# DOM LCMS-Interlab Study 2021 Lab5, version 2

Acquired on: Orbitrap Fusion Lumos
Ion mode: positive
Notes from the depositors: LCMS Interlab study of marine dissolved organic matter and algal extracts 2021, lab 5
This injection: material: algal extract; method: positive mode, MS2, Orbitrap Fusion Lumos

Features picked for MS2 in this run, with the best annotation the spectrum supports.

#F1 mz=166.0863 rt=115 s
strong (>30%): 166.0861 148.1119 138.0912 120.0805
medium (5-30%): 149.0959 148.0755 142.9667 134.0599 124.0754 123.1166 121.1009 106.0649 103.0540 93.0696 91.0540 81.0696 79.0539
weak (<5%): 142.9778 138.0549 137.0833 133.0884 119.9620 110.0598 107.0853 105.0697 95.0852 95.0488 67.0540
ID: Ion formula C9H12NO2+; adduct and structure open. Estimated probability 0.98.
Annotated peaks: m/z 166.0861 C9H12NO2+ precursor | m/z 148.0755 C9H10NO+ | m/z 138.0912 C8H12NO+ | m/z 138.0549 C7H8NO2+ | m/z 134.0599 C8H8NO+ | m/z 124.0754 C7H10NO+ | m/z 120.0805 C8H10N+ | m/z 107.0853 C8H11+ | m/z 106.0649 C7H8N+ | m/z 103.0540 C8H7+ | m/z 95.0852 C7H11+ | m/z 95.0488 C6H7O+ | m/z 93.0696 C7H9+ | m/z 91.0540 C7H7+ | m/z 81.0696 C6H9+ | m/z 79.0539 C6H7+ | m/z 67.0540 C5H7+

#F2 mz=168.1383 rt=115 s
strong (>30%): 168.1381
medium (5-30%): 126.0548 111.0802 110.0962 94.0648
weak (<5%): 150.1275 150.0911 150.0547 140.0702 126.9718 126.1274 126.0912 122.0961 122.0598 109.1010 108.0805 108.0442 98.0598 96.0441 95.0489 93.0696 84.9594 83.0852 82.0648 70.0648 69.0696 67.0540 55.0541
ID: Ion formula C10H18NO+; adduct and structure open. Estimated probability 0.99.
Annotated peaks: m/z 168.1381 C10H18NO+ precursor | m/z 150.1275 C10H16N+ | m/z 126.1274 C8H16N+ | m/z 126.0912 C7H12NO+ | m/z 122.0961 C8H12N+ | m/z 111.0802 C7H11O+ | m/z 110.0962 C7H12N+ | m/z 109.1010 C8H13+ | m/z 108.0805 C7H10N+ | m/z 98.0598 C5H8NO+ | m/z 96.0441 C5H6NO+ | m/z 95.0489 C6H7O+ | m/z 94.0648 C6H8N+ | m/z 93.0696 C7H9+ | m/z 83.0852 C6H11+ | m/z 82.0648 C5H8N+ | m/z 70.0648 C4H8N+ | m/z 69.0696 C5H9+ | m/z 67.0540 C5H7+ | m/z 55.0541 C4H7+

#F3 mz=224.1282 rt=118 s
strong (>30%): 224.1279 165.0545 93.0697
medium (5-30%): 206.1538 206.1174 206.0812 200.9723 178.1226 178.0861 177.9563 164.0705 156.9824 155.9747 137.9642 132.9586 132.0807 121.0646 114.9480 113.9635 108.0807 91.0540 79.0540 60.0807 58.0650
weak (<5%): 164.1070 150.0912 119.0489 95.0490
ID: Ion formula C12H18NO3+; adduct and structure open. Estimated probability 0.98.
Annotated peaks: m/z 224.1279 C12H18NO3+ precursor | m/z 206.1174 C12H16NO2+ | m/z 178.1226 C11H16NO+ | m/z 178.0861 C10H12NO2+ | m/z 165.0545 C9H9O3+ | m/z 164.1070 C10H14NO+ | m/z 164.0705 C9H10NO2+ | m/z 150.0912 C9H12NO+ | m/z 132.0807 C9H10N+ | m/z 121.0646 C8H9O+ | m/z 119.0489 C8H7O+ | m/z 108.0807 C7H10N+ | m/z 95.0490 C6H7O+ | m/z 93.0697 C7H9+ | m/z 91.0540 C7H7+ | m/z 79.0540 C6H7+ | m/z 60.0807 C3H10N+ | m/z 58.0650 C3H8N+

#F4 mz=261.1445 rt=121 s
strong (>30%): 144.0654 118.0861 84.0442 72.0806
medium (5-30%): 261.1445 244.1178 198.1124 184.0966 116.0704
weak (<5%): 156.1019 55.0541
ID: Ion C11H21N2O5+, likely [M+H]+ of C11H20N2O5; structure open. Likely class: Carboxylic acids and derivatives. Estimated probability 0.98.
Possible structures for C11H20N2O5 [M+H]+ (probability): COC(=O)C(N)CCC(=O)NC(C(=O)O)C(C)C (in silico): 12% | not listed: 88%
Annotated peaks: m/z 261.1445 C11H21N2O5+ precursor | m/z 244.1178 C11H18NO5+ | m/z 198.1124 C10H16NO3+ | m/z 184.0966 C9H14NO3+ | m/z 156.1019 C8H14NO2+ | m/z 144.0654 C6H10NO3+ | m/z 118.0861 C5H12NO2+ | m/z 116.0704 C5H10NO2+ | m/z 84.0442 C4H6NO+ | m/z 72.0806 C4H10N+

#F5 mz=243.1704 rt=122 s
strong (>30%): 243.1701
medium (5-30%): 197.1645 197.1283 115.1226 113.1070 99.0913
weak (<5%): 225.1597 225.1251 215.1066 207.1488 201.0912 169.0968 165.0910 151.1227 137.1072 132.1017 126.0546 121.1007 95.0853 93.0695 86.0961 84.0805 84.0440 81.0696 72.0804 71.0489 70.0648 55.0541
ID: Ion formula C12H23N2O3+; adduct and structure open. Estimated probability 0.99.
Annotated peaks: m/z 243.1701 C12H23N2O3+ precursor | m/z 225.1597 C12H21N2O2+ | m/z 207.1488 C12H19N2O+ | m/z 197.1645 C11H21N2O+ | m/z 197.1283 C10H17N2O2+ | m/z 169.0968 C8H13N2O2+ | m/z 165.0910 C10H13O2+ | m/z 151.1227 C9H15N2+ | m/z 137.1072 C8H13N2+ | m/z 132.1017 C6H14NO2+ | m/z 126.0546 C6H8NO2+ | m/z 121.1007 C9H13+ | m/z 115.1226 C6H15N2+ | m/z 113.1070 C6H13N2+ | m/z 99.0913 C5H11N2+ | m/z 95.0853 C7H11+ | m/z 93.0695 C7H9+ | m/z 86.0961 C5H12N+ | m/z 84.0805 C5H10N+ | m/z 84.0440 C4H6NO+ | m/z 81.0696 C6H9+ | m/z 72.0804 C4H10N+ | m/z 71.0489 C4H7O+ | m/z 70.0648 C4H8N+ | m/z 55.0541 C4H7+

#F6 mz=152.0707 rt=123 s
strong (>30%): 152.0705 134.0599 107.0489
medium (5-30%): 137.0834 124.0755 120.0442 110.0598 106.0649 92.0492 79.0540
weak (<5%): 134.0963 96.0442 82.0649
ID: Ion formula C8H10NO2+; adduct and structure open. Possibly formed in the source. Estimated probability 1.00.
Annotated peaks: m/z 152.0705 C8H10NO2+ precursor | m/z 134.0599 C8H8NO+ | m/z 124.0755 C7H10NO+ | m/z 120.0442 C7H6NO+ | m/z 110.0598 C6H8NO+ | m/z 107.0489 C7H7O+ | m/z 106.0649 C7H8N+ | m/z 96.0442 C5H6NO+ | m/z 92.0492 C6H6N+ | m/z 79.0540 C6H7+

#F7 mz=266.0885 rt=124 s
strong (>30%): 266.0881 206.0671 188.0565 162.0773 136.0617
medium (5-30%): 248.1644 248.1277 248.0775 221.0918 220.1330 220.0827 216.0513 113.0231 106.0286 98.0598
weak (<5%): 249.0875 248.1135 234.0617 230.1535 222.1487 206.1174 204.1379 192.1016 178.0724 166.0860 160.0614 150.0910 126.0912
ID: Ion C10H12N5O4+, likely [M+H]+ of C10H11N5O4; structure open. Likely class: Carboxylic acids and derivatives. Estimated probability 0.87.
Annotated peaks: m/z 266.0881 C10H12N5O4+ precursor | m/z 248.0775 C10H10N5O3+ | m/z 220.0827 C9H10N5O2+ | m/z 216.0513 C9H6N5O2+ | m/z 206.0671 C8H8N5O2+ | m/z 188.0565 C8H6N5O+ | m/z 178.0724 C7H8N5O+ | m/z 162.0773 C7H8N5+ | m/z 160.0614 C7H6N5+ | m/z 136.0617 C5H6N5+ | m/z 113.0231 C5H5O3+ | m/z 106.0286 C6H4NO+ | m/z 98.0598 C5H8NO+

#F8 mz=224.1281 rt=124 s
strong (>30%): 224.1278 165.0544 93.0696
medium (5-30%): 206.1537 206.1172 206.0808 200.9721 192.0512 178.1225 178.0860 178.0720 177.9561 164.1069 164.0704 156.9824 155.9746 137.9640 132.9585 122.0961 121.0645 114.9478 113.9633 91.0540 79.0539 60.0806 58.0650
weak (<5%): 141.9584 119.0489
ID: Ion formula C12H18NO3+; adduct and structure open. Estimated probability 0.99.
Annotated peaks: m/z 224.1278 C12H18NO3+ precursor | m/z 206.1172 C12H16NO2+ | m/z 178.1225 C11H16NO+ | m/z 178.0860 C10H12NO2+ | m/z 165.0544 C9H9O3+ | m/z 164.1069 C10H14NO+ | m/z 164.0704 C9H10NO2+ | m/z 122.0961 C8H12N+ | m/z 121.0645 C8H9O+ | m/z 119.0489 C8H7O+ | m/z 93.0696 C7H9+ | m/z 91.0540 C7H7+ | m/z 79.0539 C6H7+ | m/z 60.0806 C3H10N+ | m/z 58.0650 C3H8N+

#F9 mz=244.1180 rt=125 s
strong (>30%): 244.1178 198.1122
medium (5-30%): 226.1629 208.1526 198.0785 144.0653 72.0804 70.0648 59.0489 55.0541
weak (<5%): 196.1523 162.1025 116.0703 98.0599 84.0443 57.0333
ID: Ion formula C11H18NO5+; adduct and structure open. Estimated probability 1.00.
Annotated peaks: m/z 244.1178 C11H18NO5+ precursor | m/z 198.1122 C10H16NO3+ | m/z 144.0653 C6H10NO3+ | m/z 98.0599 C5H8NO+ | m/z 72.0804 C4H10N+ | m/z 70.0648 C4H8N+ | m/z 59.0489 C3H7O+ | m/z 57.0333 C3H5O+ | m/z 55.0541 C4H7+

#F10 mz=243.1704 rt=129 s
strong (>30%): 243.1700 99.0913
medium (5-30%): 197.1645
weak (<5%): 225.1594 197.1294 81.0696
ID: Ion formula C12H23N2O3+; adduct and structure open. Estimated probability 0.91.
Annotated peaks: m/z 243.1700 C12H23N2O3+ precursor | m/z 225.1594 C12H21N2O2+ | m/z 197.1645 C11H21N2O+ | m/z 99.0913 C5H11N2+ | m/z 81.0696 C6H9+

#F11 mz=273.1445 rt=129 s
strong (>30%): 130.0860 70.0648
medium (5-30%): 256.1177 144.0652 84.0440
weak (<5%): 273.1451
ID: Ion C12H21N2O5+, likely [M+H]+ of C12H20N2O5; structure open. Likely class: Carboxylic acids and derivatives. Estimated probability 0.99.
Possible structures for C12H20N2O5 [M+H]+ (probability): COC(=O)C(N)CCC(=O)N1CCCC1C(=O)OC (in silico): 17% | not listed: 83%
Annotated peaks: m/z 273.1451 C12H21N2O5+ precursor | m/z 256.1177 C12H18NO5+ | m/z 144.0652 C6H10NO3+ | m/z 130.0860 C6H12NO2+ | m/z 84.0440 C4H6NO+ | m/z 70.0648 C4H8N+

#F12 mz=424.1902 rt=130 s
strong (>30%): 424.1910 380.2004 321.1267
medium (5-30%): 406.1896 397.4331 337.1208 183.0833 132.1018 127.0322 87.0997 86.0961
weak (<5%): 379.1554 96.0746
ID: Ion formula C20H30N3O5S+; adduct and structure open. Likely class: Lactams. Estimated probability 0.98.
Annotated peaks: m/z 424.1910 C20H30N3O5S+ precursor | m/z 380.2004 C19H30N3O3S+ | m/z 337.1208 C16H21N2O4S+ | m/z 321.1267 C16H21N2O3S+ | m/z 183.0833 C10H15OS+ | m/z 132.1018 C6H14NO2+ | m/z 127.0322 C5H7N2S+ | m/z 86.0961 C5H12N+

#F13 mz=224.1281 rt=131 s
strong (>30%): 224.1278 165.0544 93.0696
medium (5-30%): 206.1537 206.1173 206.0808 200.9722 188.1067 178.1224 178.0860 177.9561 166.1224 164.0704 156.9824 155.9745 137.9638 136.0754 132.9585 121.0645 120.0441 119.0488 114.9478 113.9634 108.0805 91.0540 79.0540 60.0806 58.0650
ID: Ion formula C12H18NO3+; adduct and structure open. Estimated probability 0.98.
Annotated peaks: m/z 224.1278 C12H18NO3+ precursor | m/z 206.1173 C12H16NO2+ | m/z 188.1067 C12H14NO+ | m/z 178.1224 C11H16NO+ | m/z 178.0860 C10H12NO2+ | m/z 166.1224 C10H16NO+ | m/z 165.0544 C9H9O3+ | m/z 164.0704 C9H10NO2+ | m/z 136.0754 C8H10NO+ | m/z 121.0645 C8H9O+ | m/z 120.0441 C7H6NO+ | m/z 119.0488 C8H7O+ | m/z 108.0805 C7H10N+ | m/z 93.0696 C7H9+ | m/z 91.0540 C7H7+ | m/z 79.0540 C6H7+ | m/z 60.0806 C3H10N+ | m/z 58.0650 C3H8N+

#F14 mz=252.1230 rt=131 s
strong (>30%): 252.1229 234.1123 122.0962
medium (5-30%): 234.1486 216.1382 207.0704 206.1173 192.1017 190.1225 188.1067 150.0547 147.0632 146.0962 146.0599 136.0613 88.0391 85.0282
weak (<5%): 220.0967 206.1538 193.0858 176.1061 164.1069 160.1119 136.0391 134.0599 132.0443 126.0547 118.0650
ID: Ion C13H18NO4+, likely [M+H]+ of C13H17NO4; structure open. Estimated probability 0.99.
Possible structures for C13H17NO4 [M+H]+ (probability): 2-(2-phenylethylamino)pentanedioic acid, O=C(O)CCC(NCCc1ccccc1)C(=O)O (in silico): 7% | Cc1cccc(C)c1NC(CCC(=O)O)C(=O)O (in silico): 3% | not listed: 90%
Annotated peaks: m/z 252.1229 C13H18NO4+ precursor | m/z 234.1123 C13H16NO3+ | m/z 220.0967 C12H14NO3+ | m/z 206.1173 C12H16NO2+ | m/z 193.0858 C11H13O3+ | m/z 192.1017 C11H14NO2+ | m/z 190.1225 C12H16NO+ | m/z 188.1067 C12H14NO+ | m/z 176.1061 C11H14NO+ | m/z 164.1069 C10H14NO+ | m/z 160.1119 C11H14N+ | m/z 150.0547 C8H8NO2+ | m/z 146.0962 C10H12N+ | m/z 146.0599 C9H8NO+ | m/z 136.0391 C7H6NO2+ | m/z 134.0599 C8H8NO+ | m/z 132.0443 C8H6NO+ | m/z 126.0547 C6H8NO2+ | m/z 122.0962 C8H12N+ | m/z 118.0650 C8H8N+ | m/z 88.0391 C3H6NO2+ | m/z 85.0282 C4H5O2+

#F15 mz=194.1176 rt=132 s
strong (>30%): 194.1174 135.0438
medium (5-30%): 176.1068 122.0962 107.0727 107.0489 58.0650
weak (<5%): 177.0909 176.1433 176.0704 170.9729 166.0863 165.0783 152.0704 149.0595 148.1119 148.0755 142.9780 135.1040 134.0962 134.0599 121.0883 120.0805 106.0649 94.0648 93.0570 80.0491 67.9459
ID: Ion C11H16NO2+, likely [M+H]+ of C11H15NO2; structure open. Estimated probability 0.84.
Annotated peaks: m/z 194.1174 C11H16NO2+ precursor | m/z 177.0909 C11H13O2+ | m/z 176.1068 C11H14NO+ | m/z 152.0704 C8H10NO2+ | m/z 148.1119 C10H14N+ | m/z 148.0755 C9H10NO+ | m/z 135.0438 C8H7O2+ | m/z 134.0962 C9H12N+ | m/z 122.0962 C8H12N+ | m/z 120.0805 C8H10N+ | m/z 107.0727 C7H9N+• | m/z 107.0489 C7H7O+ | m/z 106.0649 C7H8N+ | m/z 94.0648 C6H8N+ | m/z 80.0491 C5H6N+ | m/z 58.0650 C3H8N+

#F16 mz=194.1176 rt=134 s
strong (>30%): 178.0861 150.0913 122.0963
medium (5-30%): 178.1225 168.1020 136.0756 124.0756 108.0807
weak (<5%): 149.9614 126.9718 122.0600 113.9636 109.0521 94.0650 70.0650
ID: Ion formula C11H16NO2+; adduct and structure open. Estimated probability 0.97.
Annotated peaks: m/z 178.0861 C10H12NO2+ | m/z 168.1020 C9H14NO2+ | m/z 150.0913 C9H12NO+ | m/z 136.0756 C8H10NO+ | m/z 124.0756 C7H10NO+ | m/z 122.0963 C8H12N+ | m/z 108.0807 C7H10N+

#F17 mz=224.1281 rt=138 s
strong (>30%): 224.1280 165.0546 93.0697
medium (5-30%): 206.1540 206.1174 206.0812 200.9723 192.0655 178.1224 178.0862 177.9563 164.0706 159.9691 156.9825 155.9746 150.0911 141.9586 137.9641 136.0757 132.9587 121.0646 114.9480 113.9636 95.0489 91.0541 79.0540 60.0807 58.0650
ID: Ion formula C12H18NO3+; adduct and structure open. Estimated probability 1.00.
Annotated peaks: m/z 224.1280 C12H18NO3+ precursor | m/z 206.1174 C12H16NO2+ | m/z 178.1224 C11H16NO+ | m/z 178.0862 C10H12NO2+ | m/z 165.0546 C9H9O3+ | m/z 164.0706 C9H10NO2+ | m/z 150.0911 C9H12NO+ | m/z 136.0757 C8H10NO+ | m/z 121.0646 C8H9O+ | m/z 95.0489 C6H7O+ | m/z 93.0697 C7H9+ | m/z 91.0541 C7H7+ | m/z 79.0540 C6H7+ | m/z 60.0807 C3H10N+ | m/z 58.0650 C3H8N+

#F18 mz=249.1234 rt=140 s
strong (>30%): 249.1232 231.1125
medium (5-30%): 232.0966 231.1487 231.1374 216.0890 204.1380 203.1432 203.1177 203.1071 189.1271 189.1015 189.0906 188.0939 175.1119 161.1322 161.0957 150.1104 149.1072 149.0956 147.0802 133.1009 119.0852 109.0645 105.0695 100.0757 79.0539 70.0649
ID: Ion formula C13H17N2O3+; adduct and structure open. Estimated probability 0.99.
Annotated peaks: m/z 249.1232 C13H17N2O3+ precursor | m/z 232.0966 C13H14NO3+ | m/z 231.1125 C13H15N2O2+ | m/z 203.1177 C12H15N2O+ | m/z 189.1015 C11H13N2O+ | m/z 189.0906 C12H13O2+ | m/z 188.0939 C11H12N2O+• | m/z 175.1119 C12H15O+ | m/z 161.1322 C12H17+ | m/z 161.0957 C11H13O+ | m/z 149.1072 C9H13N2+ | m/z 149.0956 C10H13O+ | m/z 147.0802 C10H11O+ | m/z 133.1009 C10H13+ | m/z 119.0852 C9H11+ | m/z 109.0645 C7H9O+ | m/z 105.0695 C8H9+ | m/z 100.0757 C5H10NO+ | m/z 79.0539 C6H7+ | m/z 70.0649 C4H8N+

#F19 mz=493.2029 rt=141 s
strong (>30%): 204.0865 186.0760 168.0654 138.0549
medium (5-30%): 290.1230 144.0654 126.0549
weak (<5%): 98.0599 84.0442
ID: Ion C20H33N2O12+, likely [M+H]+ of C20H32N2O12; structure open. Likely class: Organooxygen compounds. Estimated probability 0.93.
Annotated peaks: m/z 290.1230 C12H20NO7+ | m/z 204.0865 C8H14NO5+ | m/z 186.0760 C8H12NO4+ | m/z 168.0654 C8H10NO3+ | m/z 144.0654 C6H10NO3+ | m/z 138.0549 C7H8NO2+ | m/z 126.0549 C6H8NO2+

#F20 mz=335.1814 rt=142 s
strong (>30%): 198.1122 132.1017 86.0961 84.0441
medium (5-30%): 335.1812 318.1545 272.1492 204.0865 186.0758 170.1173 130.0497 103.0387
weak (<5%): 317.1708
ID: Ion C14H27N2O7+, likely [M+H]+ of C14H26N2O7; structure open. Likely class: Carboxylic acids and derivatives. Estimated probability 0.98.
Possible structures for C14H26N2O7 [M+H]+ (probability): CCC(C)C(NC(=O)CCC(N)C(=O)OCC(O)CO)C(=O)O (in silico): 7% | CC(C)CC(NC(=O)CCC(N)C(=O)OCC(O)CO)C(=O)O (in silico): 5% | not listed: 88%
Annotated peaks: m/z 335.1812 C14H27N2O7+ precursor | m/z 318.1545 C14H24NO7+ | m/z 317.1708 C14H25N2O6+ | m/z 272.1492 C13H22NO5+ | m/z 204.0865 C8H14NO5+ | m/z 198.1122 C10H16NO3+ | m/z 186.0758 C8H12NO4+ | m/z 170.1173 C9H16NO2+ | m/z 132.1017 C6H14NO2+ | m/z 130.0497 C5H8NO3+ | m/z 103.0387 C4H7O3+ | m/z 86.0961 C5H12N+ | m/z 84.0441 C4H6NO+

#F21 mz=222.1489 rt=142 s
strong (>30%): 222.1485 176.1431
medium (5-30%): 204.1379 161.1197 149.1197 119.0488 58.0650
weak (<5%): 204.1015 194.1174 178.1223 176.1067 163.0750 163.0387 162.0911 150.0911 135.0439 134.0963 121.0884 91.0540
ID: Ion formula C13H20NO2+; adduct and structure open. Estimated probability 0.99.
Annotated peaks: m/z 222.1485 C13H20NO2+ precursor | m/z 204.1379 C13H18NO+ | m/z 178.1223 C11H16NO+ | m/z 176.1431 C12H18N+ | m/z 163.0750 C10H11O2+ | m/z 161.1197 C11H15N+• | m/z 150.0911 C9H12NO+ | m/z 135.0439 C8H7O2+ | m/z 134.0963 C9H12N+ | m/z 119.0488 C8H7O+ | m/z 91.0540 C7H7+ | m/z 58.0650 C3H8N+

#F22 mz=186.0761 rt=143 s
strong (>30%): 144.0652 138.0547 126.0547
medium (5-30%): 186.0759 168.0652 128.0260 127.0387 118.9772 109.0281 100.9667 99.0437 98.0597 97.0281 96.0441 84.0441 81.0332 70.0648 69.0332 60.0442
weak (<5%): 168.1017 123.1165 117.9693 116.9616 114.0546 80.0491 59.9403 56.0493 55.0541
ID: Ion formula C8H12NO4+; adduct and structure open. Estimated probability 1.00.
Annotated peaks: m/z 186.0759 C8H12NO4+ precursor | m/z 168.0652 C8H10NO3+ | m/z 144.0652 C6H10NO3+ | m/z 138.0547 C7H8NO2+ | m/z 127.0387 C6H7O3+ | m/z 126.0547 C6H8NO2+ | m/z 109.0281 C6H5O2+ | m/z 99.0437 C5H7O2+ | m/z 98.0597 C5H8NO+ | m/z 97.0281 C5H5O2+ | m/z 96.0441 C5H6NO+ | m/z 84.0441 C4H6NO+ | m/z 81.0332 C5H5O+ | m/z 70.0648 C4H8N+ | m/z 69.0332 C4H5O+ | m/z 60.0442 C2H6NO+ | m/z 56.0493 C3H6N+
